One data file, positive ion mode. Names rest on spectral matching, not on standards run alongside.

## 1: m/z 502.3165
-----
[57.070] 62
[81.070] 47
[85.065] 83 <C5H9O+>
[91.054] 80 <C7H7+>
[109.065] 44 <C7H9O+>
[111.081] 103
[127.076] 51
[133.102] 1000 <C10H13+>
[134.105] 114
[149.096] 271 <C10H13O+>
[153.091] 92 <C9H13O2+>
[171.102] 151 <C9H15O3+>
[189.113] 109 <C9H17O4+>
-----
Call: [M+NH4]+ of C29H40O6; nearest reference CCCc1ccc(C2OC(C(O)CO)C3OC(c4ccc(CCC)cc4)OC(CCC)C3O2)cc1, or a close isomer. Retention time: 6.3 min.

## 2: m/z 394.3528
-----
[89.060] 807
[107.070] 76 <C4H11O3+>
[133.086] 446
[151.097] 75 <C6H15O4+>
[177.112] 75
[195.123] 1000 <C8H19O5+>
[196.127] 83
-----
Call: C21H48NO5+; most likely C21H44O5 as [M+NH4]+. No structure assigned. Likely class: Organooxygen compounds. Retention time: 6.3 min.
Structure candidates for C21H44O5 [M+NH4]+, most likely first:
2-[2-[2-(2-tridecoxyethoxy)ethoxy]ethoxy]ethanol, CCCCCCCCCCCCCOCCOCCOCCOCCO: 13%
2-[2-[2-(2-tridecan-7-yloxyethoxy)ethoxy]ethoxy]ethanol, CCCCCCC(CCCCCC)OCCOCCOCCOCCO: 6%
CCCCCCCCCCCC(C)OCCOCCOCCOCCO (in silico): 4%
something else: 77%

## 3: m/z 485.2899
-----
[91.054] 135 <C7H7+>
[133.102] 1000 <C10H13+>
[134.105] 101
[149.096] 90 <C10H13O+>
[171.102] 48
-----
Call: C29H40O6, [M+H]+: CCCc1ccc(C2OC(C(O)CO)C3OC(c4ccc(CCC)cc4)OC(CCC)C3O2)cc1 or an isomer (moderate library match). Retention time: 6.3 min.

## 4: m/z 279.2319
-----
[57.070] 76 <C4H9+>
[67.055] 678 <C5H7+>
[69.070] 78 <C5H9+>
[80.948] 76
[81.070] 1000 <C6H9+>
[83.086] 85 <C6H11+>
[90.977] 248
[95.086] 882 <C7H11+>
[97.101] 102 <C7H13+>
[107.086] 68 <C8H11+>
[109.101] 575 <C8H13+>
[121.102] 119 <C9H13+>
[123.117] 371 <C9H15+>
[137.133] 95 <C10H17+>
[149.023] 270
[225.102] 76
[261.221] 71 <C18H29O+ (H2O lost)>
[279.232] 280 <C18H31O2+ precursor>
-----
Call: Composition C18H31O2+; not identified further. Retention time: 6.3 min.

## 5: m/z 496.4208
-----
[89.060] 1000
[133.086] 640
[134.089] 49
[177.112] 162
[239.149] 49 <C10H23O6+>
[283.175] 616 <C12H27O7+>
[284.179] 107
-----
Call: C26H58NO7+; most likely C26H54O7 as [M+NH4]+. No structure assigned. Retention time: 6.6 min.
Structure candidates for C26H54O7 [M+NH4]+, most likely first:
3,6,9,12,15,18-Hexaoxadotriacontan-1-ol, CCCCCCCCCCCCCCOCCOCCOCCOCCOCCOCCO: 30%
CCCCCCCCCCCCC(C)OCCOCCOCCOCCOCCOCCO (in silico): 7%
something else: 63%

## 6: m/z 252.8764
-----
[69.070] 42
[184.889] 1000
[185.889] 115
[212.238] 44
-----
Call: Unassigned. Retention time: 6.6 min.

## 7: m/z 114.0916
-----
[55.055] 47 <C4H7+ (C2H5NO lost)>
[56.050] 67 <C3H6N+ (C3H6O lost)>
[58.066] 39 <C3H8N+ (C3H4O lost)>
[68.050] 32 <C4H6N+ (C2H6O lost)>
[69.070] 44 <C5H9+ (CH3NO lost)>
[70.065] 157 <C4H8N+ (C2H4O lost)>
[71.029] 97
[72.081] 240 <C4H10N+ (C2H2O lost)>
[73.076] 215
[74.097] 39
[79.054] 58 <C6H7+ (H2O + NH3 lost)>
[83.061] 129
[90.001] 48
[91.001] 31
[96.081] 150 <C6H10N+ (H2O lost)>
[97.065] 58 <C6H9O+ (NH3 lost)>
[97.076] 50
[114.092] 1000 <C6H12NO+ precursor>
-----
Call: Composition C6H12NO+; not identified further. Retention time: 6.6 min.

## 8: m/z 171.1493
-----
[59.061] 48 <C2H7N2+>
[60.045] 58 <C2H6NO+>
[71.050] 52 <C4H7O+>
[72.045] 243 <C3H6NO+ (C6H13N lost)>
[72.081] 161 <C4H10N+ (C5H9NO lost)>
[83.086] 111 <C6H11+ (C3H8N2O lost)>
[86.097] 73 <C5H12N+ (C4H7NO lost)>
[89.071] 445 <C3H9N2O+ (C6H10 lost)>
[95.086] 165 <C7H11+ (C2H8N2O lost)>
[100.112] 1000 <C6H14N+ (C3H5NO lost)>
[101.115] 66
[111.081] 140 <C7H11O+ (C2H8N2 lost)>
[113.107] 53 <C6H13N2+ (C3H6O lost)>
[116.071] 55
[125.097] 62 <C8H13O+ (CH6N2 lost)>
[128.143] 112 <C8H18N+ (HNCO lost)>
[154.134] 62
[171.149] 467 <C9H19N2O+ precursor>
-----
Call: C9H19N2O+; most likely C9H18N2O as [M+H]+. No structure assigned. Retention time: 6.6 min.
Structure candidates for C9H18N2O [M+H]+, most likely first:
3-amino-N-cyclohexylpropanamide, NCCC(=O)NC1CCCCC1: 4%
1-Cyclohexyl-3-ethylurea, CCNC(=O)NC1CCCCC1: 4%
2-amino-N-cyclohexylpropanamide, CC(N)C(=O)NC1CCCCC1: 3%
something else: 89%

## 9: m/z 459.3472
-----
[69.070] 83 <C5H9+>
[81.070] 111 <C6H9+>
[83.086] 93 <C6H11+>
[95.086] 163 <C7H11+>
[97.101] 77 <C7H13+>
[109.101] 78 <C8H13+>
[119.086] 303 <C9H11+>
[123.117] 77 <C9H15+>
[149.096] 171 <C10H13O+>
[163.112] 97 <C11H15O+>
[165.091] 1000 <C10H13O2+>
[166.095] 157
[177.091] 68 <C11H13O2+>
[191.107] 77 <C12H15O2+>
[199.112] 65 <C14H15O+>
[205.123] 122 <C13H17O2+>
[416.253] 180
[441.338] 81 <C29H45O3+ (H2O lost)>
-----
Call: Composition C29H47O4+; not identified further. Retention time: 6.7 min.

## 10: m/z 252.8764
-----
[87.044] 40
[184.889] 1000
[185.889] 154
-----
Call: No annotation. Retention time: 6.8 min.

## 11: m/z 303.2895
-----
[55.055] 62 <C4H7+>
[57.070] 1000 <C4H9+>
[59.050] 200 <C3H7O+>
[69.070] 126 <C5H9+>
[71.086] 841 <C5H11+>
[81.034] 162
[81.070] 111 <C6H9+>
[83.086] 67 <C6H11+>
[85.101] 560 <C6H13+>
[90.977] 775
[91.054] 56
[93.070] 79 <C7H9+>
[95.086] 112 <C7H11+>
[107.086] 97 <C8H11+>
[111.117] 57 <C8H15+>
[131.086] 64
[162.907] 70
[184.889] 127
-----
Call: C18H39O3+; most likely C18H38O3 as [M+H]+. No structure assigned. Retention time: 6.8 min.

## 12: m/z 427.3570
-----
[69.070] 221 <C5H9+>
[81.070] 48 <C6H9+>
[83.086] 106 <C6H11+>
[95.086] 46 <C7H11+>
[97.101] 72 <C7H13+>
[109.101] 49 <C8H13+>
[149.096] 57 <C10H13O+>
[163.112] 55 <C11H15O+>
[165.091] 1000 <C10H13O2+>
[166.094] 100
[177.091] 51 <C11H13O2+>
[191.107] 63 <C12H15O2+>
[203.107] 59 <C13H15O2+>
[205.123] 99 <C13H17O2+>
[427.357] 67 <C29H47O2+ precursor>
-----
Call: Composition C29H47O2+; not identified further. Retention time: 6.8 min.

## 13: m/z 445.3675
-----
[57.070] 64 <C4H9+>
[69.070] 149 <C5H9+>
[81.070] 69 <C6H9+>
[83.086] 124 <C6H11+>
[90.977] 64
[95.086] 58 <C7H11+>
[97.101] 64 <C7H13+>
[111.117] 41 <C8H15+>
[149.096] 58 <C10H13O+>
[163.112] 55 <C11H15O+>
[165.091] 1000 <C10H13O2+>
[166.094] 152
[177.091] 48 <C11H13O2+>
[191.107] 79 <C12H15O2+>
[203.107] 58 <C13H15O2+>
[205.123] 134 <C13H17O2+>
[231.138] 40 <C15H19O2+>
[427.357] 106 <C29H47O2+ (H2O lost)>
-----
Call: Composition C29H49O3+; not identified further. Retention time: 6.8 min.

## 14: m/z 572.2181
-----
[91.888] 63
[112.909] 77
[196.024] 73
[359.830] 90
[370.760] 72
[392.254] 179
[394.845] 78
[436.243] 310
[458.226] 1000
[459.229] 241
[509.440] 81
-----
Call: Unknown. Retention time: 6.8 min.

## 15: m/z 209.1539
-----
[59.037] 533
[67.055] 495 <C5H7+>
[72.045] 265
[79.054] 199 <C6H7+>
[81.070] 962 <C6H9+>
[90.977] 394
[93.070] 372 <C7H9+>
[95.086] 1000 <C7H11+>
[97.065] 309 <C6H9O+>
[107.086] 349 <C8H11+>
[109.101] 304 <C8H13+>
[114.092] 447
[131.086] 299 <C10H11+ (C3H10O2 lost)>
[149.096] 285 <C10H13O+ (C3H8O lost)>
[149.132] 216 <C11H17+ (C2H4O2 lost)>
[166.123] 210
[173.133] 462 <C13H17+ (2 H2O lost)>
[209.154] 628 <C13H21O2+ precursor>
-----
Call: Composition C13H21O2+; not identified further. Retention time: 6.9 min.

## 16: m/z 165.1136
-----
[59.061] 69 <C2H7N2+>
[83.061] 141 <C4H7N2+ (C4H6N2 lost)>
[107.061] 145 <C6H7N2+ (C2H6N2 lost)>
[120.081] 47
[122.071] 77 <C6H8N3+ (C2H5N lost)>
[123.067] 42 <C5H7N4+ (C3H6 lost)>
[123.079] 69
[124.087] 1000 <C6H10N3+ (C2H3N lost)>
[125.071] 115
[125.082] 286 <C5H9N4+ (C3H4 lost)>
[148.087] 225 <C8H10N3+ (NH3 lost)>
[165.114] 226 <C8H13N4+ precursor>
-----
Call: Composition C8H13N4+; not identified further. Retention time: 6.9 min.

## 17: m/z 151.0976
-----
[68.050] 149 <C4H6N+ (C3H5N3 lost)>
[69.045] 149 <C3H5N2+ (C4H6N2 lost)>
[70.065] 180 <C4H8N+ (C3H3N3 lost)>
[83.061] 144 <C4H7N2+ (C3H4N2 lost)>
[85.076] 134 <C4H9N2+ (C3H2N2 lost)>
[88.004] 298
[89.060] 184
[97.010] 201
[109.076] 335 <C6H9N2+ (CH2N2 lost)>
[110.060] 162
[110.071] 678 <C5H8N3+ (C2H3N lost)>
[111.079] 786
[111.092] 229 <C6H11N2+ (CN2 lost)>
[112.087] 438 <C5H10N3+ (C2HN lost)>
[122.072] 184 <C6H8N3+ (CH3N lost)>
[124.087] 250 <C6H10N3+ (HCN lost)>
[134.072] 214 <C7H8N3+ (NH3 lost)>
[151.098] 1000 <C7H11N4+ precursor>
-----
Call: Composition C7H11N4+; not identified further. Retention time: 7.0 min.

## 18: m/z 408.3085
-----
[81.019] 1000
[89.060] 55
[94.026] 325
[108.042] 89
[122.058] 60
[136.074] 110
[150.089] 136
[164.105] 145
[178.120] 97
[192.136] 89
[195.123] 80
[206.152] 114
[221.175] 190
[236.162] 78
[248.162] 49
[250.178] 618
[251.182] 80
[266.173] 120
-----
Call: Not annotated. Retention time: 7.0 min.

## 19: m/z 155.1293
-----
[58.066] 140 <C3H8N+ (C4H7N3 lost)>
[67.055] 58 <C5H7+ (C2H8N4 lost)>
[69.045] 184 <C3H5N2+ (C4H10N2 lost)>
[70.065] 89 <C4H8N+ (C3H7N3 lost)>
[72.081] 157 <C4H10N+ (C3H5N3 lost)>
[95.086] 134
[97.065] 178
[97.076] 92 <C5H9N2+ (C2H6N2 lost)>
[98.071] 77 <C4H8N3+ (C3H7N lost)>
[98.097] 73 <C6H12N+ (CH3N3 lost)>
[110.071] 1000 <C5H8N3+ (C2H7N lost)>
[111.092] 151 <C6H11N2+ (CH4N2 lost)>
[112.087] 231 <C5H10N3+ (C2H5N lost)>
[113.071] 59
[113.108] 132 <C6H13N2+ (CH2N2 lost)>
[114.103] 398 <C5H12N3+ (C2H3N lost)>
[138.103] 79 <C7H12N3+ (NH3 lost)>
[155.129] 593 <C7H15N4+ precursor>
-----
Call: Composition C7H15N4+; not identified further. Retention time: 7.1 min.

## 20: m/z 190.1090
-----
[67.029] 253 <C3H3N2+>
[80.050] 161 <C5H6N+>
[107.061] 276 <C6H7N2+ (C3H5N3 lost)>
[108.056] 171 <C5H6N3+ (C4H6N2 lost)>
[108.904] 366
[109.076] 117 <C6H9N2+ (C3H3N3 lost)>
[110.072] 130 <C5H8N3+ (C4H4N2 lost)>
[119.049] 210
[124.087] 158 <C6H10N3+ (C3H2N2 lost)>
[132.988] 242
[148.075] 128 <C7H8N4+•>
[148.087] 328 <C8H10N3+ (CH2N2 lost)>
[149.082] 1000 <C7H9N4+ (C2H3N lost)>
[149.931] 223
[163.098] 145 <C8H11N4+ (HCN lost)>
[173.083] 156 <C9H9N4+ (NH3 lost)>
[173.133] 134
[190.109] 371 <C9H12N5+ precursor>
-----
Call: Composition C9H12N5+; not identified further. Retention time: 7.1 min.
